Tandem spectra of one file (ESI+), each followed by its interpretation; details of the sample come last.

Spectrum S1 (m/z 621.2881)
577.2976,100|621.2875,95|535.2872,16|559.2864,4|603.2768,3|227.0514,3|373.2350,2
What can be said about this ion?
C30H46NaO12+; most likely C30H46O12 as [M+Na]+. No structure assigned. (p = 0.95). Retention 746 s.
Peak formulas, by exact mass: 621.2875 C30H46NaO12+ (precursor); 577.2976 C29H46NaO10+ (loss of CO2); 559.2864 C29H44NaO9+ (loss of CH2O3)

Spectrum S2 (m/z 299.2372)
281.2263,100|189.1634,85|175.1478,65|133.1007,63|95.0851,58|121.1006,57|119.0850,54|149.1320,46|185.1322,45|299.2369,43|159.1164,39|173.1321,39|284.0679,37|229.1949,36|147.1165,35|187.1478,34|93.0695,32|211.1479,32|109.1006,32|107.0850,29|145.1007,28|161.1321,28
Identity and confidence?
Composition C21H31O+; not identified further. (p = 1.00). Retention 769 s.
Peak formulas, by exact mass: 299.2369 C21H31O+ (precursor); 281.2263 C21H29+ (loss of H2O); 229.1949 C17H25+ (loss of C4H6O); 211.1479 C16H19+ (loss of C5H12O); 189.1634 C14H21+ (loss of C7H10O); 187.1478 C14H19+ (loss of C7H12O); 185.1322 C14H17+ (loss of C7H14O); 175.1478 C13H19+ (loss of C8H12O); 173.1321 C13H17+ (loss of C8H14O); 161.1321 C12H17+ (loss of C9H14O); 159.1164 C12H15+ (loss of C9H16O); 149.1320 C11H17+ (loss of C10H14O); 147.1165 C11H15+ (loss of C10H16O); 145.1007 C11H13+ (loss of C10H18O); 133.1007 C10H13+ (loss of C11H18O); 121.1006 C9H13+ (loss of C12H18O); 119.0850 C9H11+ (loss of C12H20O); 109.1006 C8H13+ (loss of C13H18O); 107.0850 C8H11+ (loss of C13H20O); 95.0851 C7H11+; 93.0695 C7H9+

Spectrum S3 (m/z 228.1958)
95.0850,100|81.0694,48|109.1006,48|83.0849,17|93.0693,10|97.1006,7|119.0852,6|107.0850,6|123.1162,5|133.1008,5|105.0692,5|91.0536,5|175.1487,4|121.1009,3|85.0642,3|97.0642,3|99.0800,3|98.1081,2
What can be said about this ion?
Composition C13H26NO2+; not identified further. (p = 1.00). Retention 780 s.
Peak formulas, by exact mass: 133.1008 C10H13+ (loss of C3H13NO2); 123.1162 C9H15+ (loss of C4H11NO2); 119.0852 C9H11+ (loss of C4H15NO2); 109.1006 C8H13+ (loss of C5H13NO2); 107.0850 C8H11+ (loss of C5H15NO2); 105.0692 C8H9+ (loss of C5H17NO2); 97.1006 C7H13+ (loss of C6H13NO2); 95.0850 C7H11+ (loss of C6H15NO2); 93.0693 C7H9+ (loss of C6H17NO2); 91.0536 C7H7+ (loss of C6H19NO2); 83.0849 C6H11+ (loss of C7H15NO2); 81.0694 C6H9+ (loss of C7H17NO2)

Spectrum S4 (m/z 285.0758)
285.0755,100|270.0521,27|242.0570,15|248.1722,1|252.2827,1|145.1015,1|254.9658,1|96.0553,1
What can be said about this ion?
Composition C16H13O5+; not identified further. (p = 1.00). Retention 729 s.
Peak formulas, by exact mass: 285.0755 C16H13O5+ (precursor); 270.0521 C15H10O5+•; 242.0570 C14H10O4+•

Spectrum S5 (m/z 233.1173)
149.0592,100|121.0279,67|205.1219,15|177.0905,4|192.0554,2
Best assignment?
Composition C14H17O3+; not identified further. (p = 1.00). Retention 772 s.
Peak formulas, by exact mass: 205.1219 C13H17O2+ (loss of CO); 149.0592 C9H9O2+ (loss of C5H8O); 121.0279 C7H5O2+ (loss of C7H12O)

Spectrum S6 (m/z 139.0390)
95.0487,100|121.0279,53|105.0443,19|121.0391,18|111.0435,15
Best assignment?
C7H7O3+; most likely C7H6O3 as [M+H]+. No structure assigned. (p = 1.00). Retention 720 s.
Chance of each structure for C7H6O3 [M+H]+: 4-Hydroxybenzoic acid, O=C(O)c1ccc(O)cc1: 0.20; 3-hydroxybenzoic acid, O=C(O)c1cccc(O)c1: 0.12; Salicylic acid, O=C(O)c1ccccc1O: 0.03; something else: 0.65
Peak formulas, by exact mass: 121.0279 C7H5O2+ (loss of H2O); 111.0435 C6H7O2+ (loss of CO); 95.0487 C6H7O+ (loss of CO2)

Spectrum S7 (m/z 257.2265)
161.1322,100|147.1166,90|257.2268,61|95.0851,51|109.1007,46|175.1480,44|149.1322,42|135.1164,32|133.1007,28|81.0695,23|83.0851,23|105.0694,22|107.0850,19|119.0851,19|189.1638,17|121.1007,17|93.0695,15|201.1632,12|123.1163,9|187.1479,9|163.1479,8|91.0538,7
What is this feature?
Composition C19H29+; not identified further. (p = 1.00). Retention 757 s.
Chance of each structure: Androstane-3,17-diol, CC12CCC3C(CCC4CC(O)CCC43C)C1CCC2O as [M+H-2H2O]+: 0.08; CC12CCCC1C1CC=C3CC(O)CCC3(C)C1CC2 as [M+H-H2O]+: 0.08; CC12CCCC=C1CCC1C2CCC2(C)C(O)CCC12 as [M+H-H2O]+: 0.08; something else: 0.76
Peak formulas, by exact mass: 257.2268 C19H29+ (precursor); 201.1632 C15H21+ (loss of C4H8); 189.1638 C14H21+ (loss of C5H8); 187.1479 C14H19+ (loss of C5H10); 175.1480 C13H19+ (loss of C6H10); 163.1479 C12H19+ (loss of C7H10); 161.1322 C12H17+ (loss of C7H12); 149.1322 C11H17+ (loss of C8H12); 147.1166 C11H15+ (loss of C8H14); 135.1164 C10H15+ (loss of C9H14); 133.1007 C10H13+ (loss of C9H16); 123.1163 C9H15+ (loss of C10H14); 121.1007 C9H13+ (loss of C10H16); 119.0851 C9H11+ (loss of C10H18); 109.1007 C8H13+ (loss of C11H16); 107.0850 C8H11+ (loss of C11H18); 105.0694 C8H9+ (loss of C11H20); 95.0851 C7H11+ (loss of C12H18); 93.0695 C7H9+ (loss of C12H20); 91.0538 C7H7+ (loss of C12H22); 83.0851 C6H11+ (loss of C13H18); 81.0695 C6H9+ (loss of C13H20)

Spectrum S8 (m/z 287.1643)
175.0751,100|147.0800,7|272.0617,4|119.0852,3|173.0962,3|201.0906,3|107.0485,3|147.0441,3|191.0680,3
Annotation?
Composition C18H23O3+; not identified further. (p = 0.99). Retention 730 s.
Peak formulas, by exact mass: 175.0751 C11H11O2+ (loss of C7H12O); 147.0800 C10H11O+ (loss of C8H12O2)

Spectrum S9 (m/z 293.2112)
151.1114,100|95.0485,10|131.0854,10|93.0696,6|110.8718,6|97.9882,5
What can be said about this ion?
Composition C18H29O3+; not identified further. (p = 0.99). Retention 726 s.
Chance of each structure for C18H28O3 [M+H]+: FA 18:4+1O, CCC=CCC1C(=O)C=CC1CCCCCCCC(=O)O: 0.07; 12,13(S)-EOTrE, CCC=CCC1OC1=CC=CCCCCCCCC(=O)O: 0.04; something else: 0.89
Peak formulas, by exact mass: 151.1114 C10H15O+ (loss of C8H14O2); 131.0854 C10H11+ (loss of C8H18O3); 95.0485 C6H7O+ (loss of C12H22O2); 93.0696 C7H9+

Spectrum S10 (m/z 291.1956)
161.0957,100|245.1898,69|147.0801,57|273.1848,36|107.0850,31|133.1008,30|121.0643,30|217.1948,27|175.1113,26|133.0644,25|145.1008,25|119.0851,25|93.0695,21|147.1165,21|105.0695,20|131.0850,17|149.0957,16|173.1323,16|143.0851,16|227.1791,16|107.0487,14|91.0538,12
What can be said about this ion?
Composition C18H27O3+; not identified further. (p = 1.00). Retention 764 s.
Chance of each structure: CCC=CC=C1C(=O)C=CC1CCCCCCCC(=O)O as [M+H]+: 0.09; 16-J1-PhytoP, CCC(O)C=CC1C(=O)C=CC1CCCCCCCC(=O)O as [M+H-H2O]+: 0.04; something else: 0.87
Peak formulas, by exact mass: 273.1848 C18H25O2+ (loss of H2O); 245.1898 C17H25O+ (loss of CH2O2); 227.1791 C17H23+ (loss of CH2O2 + H2O); 217.1948 C16H25+ (loss of C2H2O3); 175.1113 C12H15O+ (loss of C6H12O2); 173.1323 C13H17+ (loss of C5H10O3); 161.0957 C11H13O+ (loss of C7H14O2); 149.0957 C10H13O+ (loss of C8H14O2); 147.1165 C11H15+ (loss of C7H12O3); 147.0801 C10H11O+ (loss of C8H16O2); 145.1008 C11H13+ (loss of C7H14O3); 143.0851 C11H11+ (loss of C7H16O3); 133.1008 C10H13+ (loss of C8H14O3); 133.0644 C9H9O+ (loss of C9H18O2); 131.0850 C10H11+ (loss of C8H16O3); 121.0643 C8H9O+ (loss of C10H18O2); 119.0851 C9H11+ (loss of C9H16O3); 107.0850 C8H11+ (loss of C10H16O3); 107.0487 C7H7O+ (loss of C11H20O2); 105.0695 C8H9+ (loss of C10H18O3); 93.0695 C7H9+ (loss of C11H18O3); 91.0538 C7H7+

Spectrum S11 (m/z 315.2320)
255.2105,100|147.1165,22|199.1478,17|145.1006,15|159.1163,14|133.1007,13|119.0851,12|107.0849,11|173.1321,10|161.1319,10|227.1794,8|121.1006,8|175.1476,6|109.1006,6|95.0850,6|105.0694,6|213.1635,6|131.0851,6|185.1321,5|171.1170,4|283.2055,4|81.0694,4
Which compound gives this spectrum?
Composition C21H31O2+; not identified further. (p = 1.00). Retention 747 s.
Peak formulas, by exact mass: 255.2105 C19H27+ (loss of C2H4O2); 227.1794 C17H23+ (loss of C4H8O2); 213.1635 C16H21+ (loss of C5H10O2); 199.1478 C15H19+ (loss of C6H12O2); 185.1321 C14H17+ (loss of C7H14O2); 175.1476 C13H19+ (loss of C8H12O2); 173.1321 C13H17+ (loss of C8H14O2); 161.1319 C12H17+ (loss of C9H14O2); 159.1163 C12H15+ (loss of C9H16O2); 147.1165 C11H15+ (loss of C10H16O2); 145.1006 C11H13+ (loss of C10H18O2); 133.1007 C10H13+ (loss of C11H18O2); 131.0851 C10H11+ (loss of C11H20O2); 121.1006 C9H13+ (loss of C12H18O2); 119.0851 C9H11+ (loss of C12H20O2); 109.1006 C8H13+; 107.0849 C8H11+; 105.0694 C8H9+; 95.0850 C7H11+

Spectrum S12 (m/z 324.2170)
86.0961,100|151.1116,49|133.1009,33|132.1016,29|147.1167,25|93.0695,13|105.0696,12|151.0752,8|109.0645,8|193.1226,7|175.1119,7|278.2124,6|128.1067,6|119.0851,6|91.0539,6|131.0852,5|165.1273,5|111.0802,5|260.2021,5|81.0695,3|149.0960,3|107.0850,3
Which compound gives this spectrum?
Neutral formula C18H29NO4 ([M+H]+); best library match JA-L-Ile, SMILES CCC=CCC1C(=O)CCC1CC(=O)NC(C(=O)O)C(C)CC. A positional isomer or stereoisomer could give the same spectrum. Retention 779 s.
Peak formulas, by exact mass: 193.1226 C12H17O2+ (loss of C6H13NO2); 175.1119 C12H15O+ (loss of C6H15NO3); 165.1273 C11H17O+ (loss of C7H13NO3); 151.1116 C10H15O+ (loss of C8H15NO3); 149.0960 C10H13O+ (loss of C8H17NO3); 147.1167 C11H15+ (loss of C7H15NO4); 133.1009 C10H13+ (loss of C8H17NO4); 132.1016 C6H14NO2+ (loss of C12H16O2); 131.0852 C10H11+ (loss of C8H19NO4); 128.1067 C7H14NO+ (loss of C11H16O3); 119.0851 C9H11+; 111.0802 C7H11O+; 109.0645 C7H9O+; 107.0850 C8H11+; 105.0696 C8H9+; 93.0695 C7H9+; 91.0539 C7H7+; 86.0961 C5H12N+; 81.0695 C6H9+

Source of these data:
Organism: Sorghum bicolor
Acquired on: Orbitrap Fusion
Study design: Sorghum root metabolomics in response to colonization by arbuscular mycorrhizal fungi. Two sorghum accessions were inoculated with different mycorrhizal species or a mixture, and compared with non-inoculated roots.
Material: root
Method: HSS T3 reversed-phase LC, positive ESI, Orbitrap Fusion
Strain: accession PI29
Title: Sorghum Root Metabolomics
